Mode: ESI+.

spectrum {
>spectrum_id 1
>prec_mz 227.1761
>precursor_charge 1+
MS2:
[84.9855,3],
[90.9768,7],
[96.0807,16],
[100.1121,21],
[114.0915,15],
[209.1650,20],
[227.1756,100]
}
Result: Composition C12H23N2O2+; not identified further. Confidence 0.99. Elutes at 0.9 min.
Annotated peaks: m/z 96.0807 C6H10N+; m/z 100.1121 C6H14N+; m/z 114.0915 C6H12NO+; m/z 209.1650 C12H21N2O+; m/z 227.1756 precursor

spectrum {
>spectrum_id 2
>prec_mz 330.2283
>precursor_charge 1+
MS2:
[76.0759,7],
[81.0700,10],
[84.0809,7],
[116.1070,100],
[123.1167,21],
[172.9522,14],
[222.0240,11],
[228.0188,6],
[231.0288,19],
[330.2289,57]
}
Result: Ion C17H32NO5+, likely [M+H]+ of C17H31NO5; structure open. Class: Fatty Acyls. Confidence 0.93. Elutes at 2.1 min.
Possible structures for C17H31NO5 [M+H]+ (probability): COCCN1C(C)(C)CC(OC(=O)CCCC(=O)O)CC1(C)C (in silico) (9%); COCCN1C(C)(C)CC(OC(=O)CCC(=O)OC)CC1(C)C (in silico) (6%); something else (85%)
Annotated peaks: m/z 76.0759 C3H10NO+; m/z 81.0700 C6H9+; m/z 84.0809 C5H10N+; m/z 116.1070 C6H14NO+; m/z 123.1167 C9H15+; m/z 330.2289 precursor

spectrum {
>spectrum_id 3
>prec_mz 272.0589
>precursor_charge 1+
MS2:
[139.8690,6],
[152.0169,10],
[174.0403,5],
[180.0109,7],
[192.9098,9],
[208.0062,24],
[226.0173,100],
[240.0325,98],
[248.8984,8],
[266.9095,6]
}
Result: Best ion formula, uncertain: C11H14NO5S+. Confidence 0.65. Elutes at 2.3 min.
Annotated peaks: m/z 152.0169 C7H6NOS+; m/z 174.0403 C6H8NO5+; m/z 180.0109 C8H6NO2S+; m/z 208.0062 C9H6NO3S+; m/z 226.0173 C9H8NO4S+; m/z 240.0325 C10H10NO4S+

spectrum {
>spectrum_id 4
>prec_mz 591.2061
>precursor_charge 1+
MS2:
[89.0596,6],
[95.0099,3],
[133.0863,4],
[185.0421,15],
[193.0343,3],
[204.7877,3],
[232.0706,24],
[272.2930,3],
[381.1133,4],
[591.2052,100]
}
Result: Ion C27H36NaO13+, likely [M+Na]+ of C27H36O13; structure open. Confidence 0.92. Elutes at 2.4 min.
Possible structures for C27H36O13 [M+Na]+ (probability): Citrusin B, COc1cc(C(O)C(CO)Oc2c(OC)cc(C=CCO)cc2OC)ccc1OC1OC(CO)C(O)C(O)C1O (6%); COc1cc(C(O)C(COC2OC(CO)C(O)C(O)C2O)Oc2c(OC)cc(C=CCO)cc2OC)ccc1O (5%); Guaiacylglycerol beta-sinapyl ether 7-O-glucoside, COc1cc(C(OC2OC(CO)C(O)C(O)C2O)C(CO)Oc2c(OC)cc(C=CCO)cc2OC)ccc1O (5%); something else (84%)
Annotated peaks: m/z 89.0596 C4H9O2+; m/z 95.0099 C3H4NaO2+; m/z 133.0863 C6H13O3+; m/z 185.0421 C6H10NaO5+; m/z 193.0343 C6H9O7+; m/z 232.0706 C11H13NaO4+•; m/z 591.2052 precursor

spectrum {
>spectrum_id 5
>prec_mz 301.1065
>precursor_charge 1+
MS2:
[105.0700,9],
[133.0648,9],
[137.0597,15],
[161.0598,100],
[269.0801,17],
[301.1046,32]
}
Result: Formula only (level 4): C17H16O5, [M+H]+. Elutes at 3.0 min.
Annotated peaks: m/z 105.0700 C8H9+; m/z 133.0648 C9H9O+; m/z 137.0597 C8H9O2+; m/z 161.0598 C10H9O2+; m/z 269.0801 C16H13O4+; m/z 301.1046 precursor

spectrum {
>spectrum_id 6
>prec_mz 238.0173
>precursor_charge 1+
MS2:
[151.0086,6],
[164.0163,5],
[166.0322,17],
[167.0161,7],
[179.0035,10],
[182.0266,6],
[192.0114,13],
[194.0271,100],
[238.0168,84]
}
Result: Composition C10H8NO4S+; not identified further. Confidence 0.99. Elutes at 3.5 min.
Annotated peaks: m/z 164.0163 C8H6NOS+; m/z 166.0322 C8H8NOS+; m/z 167.0161 C8H7O2S+; m/z 179.0035 C8H5NO2S+•; m/z 182.0266 C8H8NO2S+; m/z 192.0114 C9H6NO2S+; m/z 194.0271 C9H8NO2S+; m/z 238.0168 precursor

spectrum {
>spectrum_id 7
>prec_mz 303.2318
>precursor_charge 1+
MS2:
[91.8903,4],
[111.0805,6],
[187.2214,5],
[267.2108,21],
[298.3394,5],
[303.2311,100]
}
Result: Composition C20H31O2+; not identified further. Confidence 0.97. Elutes at 4.6 min.
Annotated peaks: m/z 111.0805 C7H11O+; m/z 267.2108 C20H27+; m/z 303.2311 precursor

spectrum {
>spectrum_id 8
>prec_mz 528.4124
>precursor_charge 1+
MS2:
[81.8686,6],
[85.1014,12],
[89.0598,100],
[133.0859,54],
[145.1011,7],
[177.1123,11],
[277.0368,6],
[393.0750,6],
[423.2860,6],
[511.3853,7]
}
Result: Ion C26H58NO9+, likely [M+NH4]+ of C26H54O9; structure open. Class: Organooxygen compounds. Confidence 0.92. Elutes at 5.2 min.
Possible structures for C26H54O9 [M+NH4]+ (probability): CCCCCCCCCCOCCOCCOCCOCCOCCOCCOCCOCCO (47%); CC(C)CCCCCCCOCCOCCOCCOCCOCCOCCOCCOCCO (8%); CCCCCC(CCC)COCCOCCOCCOCCOCCOCCOCCOCCO (4%); something else (41%)
Annotated peaks: m/z 85.1014 C6H13+; m/z 89.0598 C4H9O2+; m/z 133.0859 C6H13O3+; m/z 145.1011 C11H13+; m/z 177.1123 C8H17O4+; m/z 511.3853 C26H55O9+

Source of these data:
Source: Zea mays
Instrument: Q-Exactive
Preparation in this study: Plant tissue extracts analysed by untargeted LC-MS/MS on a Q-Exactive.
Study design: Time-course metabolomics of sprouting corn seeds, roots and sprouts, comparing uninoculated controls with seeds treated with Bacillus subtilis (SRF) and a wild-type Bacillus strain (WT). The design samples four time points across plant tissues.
Treatment: uninoculated control
Time: time point T4
Material: root
Dataset: Corn Time Laps II
Keywords: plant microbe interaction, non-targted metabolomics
